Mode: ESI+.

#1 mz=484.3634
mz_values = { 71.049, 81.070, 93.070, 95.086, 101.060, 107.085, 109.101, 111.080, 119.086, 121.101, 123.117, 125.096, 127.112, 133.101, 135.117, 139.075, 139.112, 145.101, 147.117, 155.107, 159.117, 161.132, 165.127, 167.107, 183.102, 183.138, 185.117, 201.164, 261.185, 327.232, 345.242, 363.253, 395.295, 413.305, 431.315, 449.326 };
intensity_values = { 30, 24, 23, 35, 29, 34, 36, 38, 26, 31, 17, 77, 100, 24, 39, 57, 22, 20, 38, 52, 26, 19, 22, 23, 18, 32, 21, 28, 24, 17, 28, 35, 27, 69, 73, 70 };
ann = ["C4H7O+", "C6H9+", "C7H9+", "C7H11+", "C5H9O2+", "C8H11+", "C8H13+", "C7H11O+", "C9H11+", "", "C9H15+", "C8H13O+", "C8H15O+", "C10H13+", "C10H15+", "C8H11O2+", "C9H15O+", "C11H13+", "C11H15+", "C9H15O2+", "C12H15+", "C12H17+", "C11H17O+", "C10H15O2+", "C10H15O3+", "C11H19O2+", "C10H17O3+", "C15H21+", "C17H25O2+", "", "", "", "C27H39O2+ (loss of H11NO4)", "C27H41O3+ (loss of H9NO3)", "C27H43O4+ (loss of 2 H2O + NH3)", "C27H45O5+ (loss of H2O + NH3)"]
Result: Likely formula C27H46O6 ([M+NH4]+, ion C27H50NO6+). tR 5.8 min.

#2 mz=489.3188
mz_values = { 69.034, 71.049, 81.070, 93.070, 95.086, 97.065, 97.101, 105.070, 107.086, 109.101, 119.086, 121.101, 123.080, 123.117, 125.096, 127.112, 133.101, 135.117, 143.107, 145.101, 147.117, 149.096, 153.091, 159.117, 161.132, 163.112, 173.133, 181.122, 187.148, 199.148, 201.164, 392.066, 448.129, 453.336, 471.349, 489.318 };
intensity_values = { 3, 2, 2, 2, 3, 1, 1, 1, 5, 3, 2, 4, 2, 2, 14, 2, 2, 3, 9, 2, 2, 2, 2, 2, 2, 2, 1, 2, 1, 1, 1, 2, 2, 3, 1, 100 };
ann = ["C4H5O+", "C4H7O+", "C6H9+", "C7H9+", "C7H11+", "C6H9O+", "C7H13+", "C8H9+", "C8H11+", "C8H13+", "C9H11+", "", "C8H11O+", "C9H15+", "C8H13O+", "C8H15O+", "C10H13+", "C10H15+", "C8H15O2+", "C11H13+", "C11H15+", "C10H13O+", "C9H13O2+", "C12H15+", "C12H17+", "C11H15O+", "C13H17+", "C11H17O2+", "C14H19+", "C15H19+", "C15H21+", "", "", "", "", "precursor"]
Result: Likely formula C27H46O6 ([M+Na]+, ion C27H46NaO6+). This ion alone may not settle the call. tR 5.8 min.

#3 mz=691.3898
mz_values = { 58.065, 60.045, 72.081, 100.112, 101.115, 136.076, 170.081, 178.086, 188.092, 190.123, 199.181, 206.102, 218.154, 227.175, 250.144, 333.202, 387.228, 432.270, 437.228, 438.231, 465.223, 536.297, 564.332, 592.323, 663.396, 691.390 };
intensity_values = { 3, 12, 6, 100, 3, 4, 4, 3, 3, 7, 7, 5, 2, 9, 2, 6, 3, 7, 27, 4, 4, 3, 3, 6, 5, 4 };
ann = ["", "C2H6NO+", "C4H10N+", "C6H14N+", "", "", "", "", "", "C12H16NO+", "C11H23N2O+", "C8H16NO5+", "", "C12H23N2O2+", "", "C15H29N2O6+", "", "C20H38N3O7+", "C22H33N2O7+", "", "C23H33N2O8+", "", "", "C30H46N3O9+ (loss of C5H9NO)", "C34H55N4O9+ (loss of CO)", "precursor"]
Result: Likely formula C35H54N4O10 ([M+H]+, ion C35H55N4O10+). tR 5.9 min.

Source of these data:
Source: Alternaria
MS platform: Q Exactive
Method: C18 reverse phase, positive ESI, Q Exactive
Extract: ethyl acetate
Time: 3 weeks
Material: fungal culture extract
Data set: Chemical and Genetic Fungal Diversity
Accession: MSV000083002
